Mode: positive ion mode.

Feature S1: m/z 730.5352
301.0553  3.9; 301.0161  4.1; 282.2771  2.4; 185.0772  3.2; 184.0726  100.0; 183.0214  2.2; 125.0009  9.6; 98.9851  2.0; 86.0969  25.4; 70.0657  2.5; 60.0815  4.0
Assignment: Level 3: PC 32:2 | C40H76NO8P | [M+H]+.
Peak assignments: m/z 86.0969 C5H12N+; m/z 125.0009 C2H6O4P+; m/z 184.0726 C5H15NO4P+

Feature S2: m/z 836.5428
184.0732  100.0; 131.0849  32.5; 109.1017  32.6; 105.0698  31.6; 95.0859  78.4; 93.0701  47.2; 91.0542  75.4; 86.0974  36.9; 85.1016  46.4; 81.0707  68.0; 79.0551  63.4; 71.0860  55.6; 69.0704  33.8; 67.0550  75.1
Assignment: Ion C46H79NO10P+, likely [M+H]+ of C46H78NO10P; structure open. Class: Glycerophospholipids.
Peak assignments: m/z 67.0550 C5H7+; m/z 69.0704 C5H9+; m/z 71.0860 C5H11+; m/z 79.0551 C6H7+; m/z 81.0707 C6H9+; m/z 85.1016 C6H13+; m/z 86.0974 C5H12N+; m/z 91.0542 C7H7+; m/z 93.0701 C7H9+; m/z 95.0859 C7H11+; m/z 105.0698 C8H9+; m/z 109.1017 C8H13+; m/z 131.0849 C10H11+; m/z 184.0732 C5H15NO4P+

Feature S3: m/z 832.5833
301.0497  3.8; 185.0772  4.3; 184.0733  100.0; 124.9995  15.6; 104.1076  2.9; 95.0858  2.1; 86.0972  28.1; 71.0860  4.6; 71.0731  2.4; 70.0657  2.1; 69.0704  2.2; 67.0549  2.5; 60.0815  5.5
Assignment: Fragments are those of a phosphatidylcholine. Mass fits PC 40:7, C48H82NO8P, as [M+H]+.
Peak assignments: m/z 60.0815 C3H10N+; m/z 71.0860 C5H11+; m/z 86.0972 C5H12N+; m/z 124.9995 C2H6O4P+; m/z 184.0733 C5H15NO4P+

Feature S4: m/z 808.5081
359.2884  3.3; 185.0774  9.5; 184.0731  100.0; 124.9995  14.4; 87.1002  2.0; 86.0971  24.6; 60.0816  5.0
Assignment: [M+H]+ of PS 38:6, C44H74NO10P.
Peak assignments: m/z 60.0816 C3H10N+; m/z 86.0971 C5H12N+; m/z 124.9995 C2H6O4P+; m/z 184.0731 C5H15NO4P+

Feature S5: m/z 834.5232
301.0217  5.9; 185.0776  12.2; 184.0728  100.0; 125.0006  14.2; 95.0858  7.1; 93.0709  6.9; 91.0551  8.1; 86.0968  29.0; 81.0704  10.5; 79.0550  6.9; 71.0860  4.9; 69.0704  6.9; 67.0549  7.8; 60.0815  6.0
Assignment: Ion formula C44H78NNaO10P+; adduct and structure open. Class: Glycerophospholipids. This ion alone may not settle the call.
Peak assignments: m/z 60.0815 C3H10N+; m/z 67.0549 C5H7+; m/z 69.0704 C5H9+; m/z 71.0860 C5H11+; m/z 79.0550 C6H7+; m/z 81.0704 C6H9+; m/z 86.0968 C5H12N+; m/z 91.0551 C7H7+; m/z 93.0709 C7H9+; m/z 95.0858 C7H11+

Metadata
Study organism: Rattus norvegicus
Mass spectrometer: Thermo Q Exactive HF-X Orbitrap
Method: positive ion mode, reversed phase HSS T3
Run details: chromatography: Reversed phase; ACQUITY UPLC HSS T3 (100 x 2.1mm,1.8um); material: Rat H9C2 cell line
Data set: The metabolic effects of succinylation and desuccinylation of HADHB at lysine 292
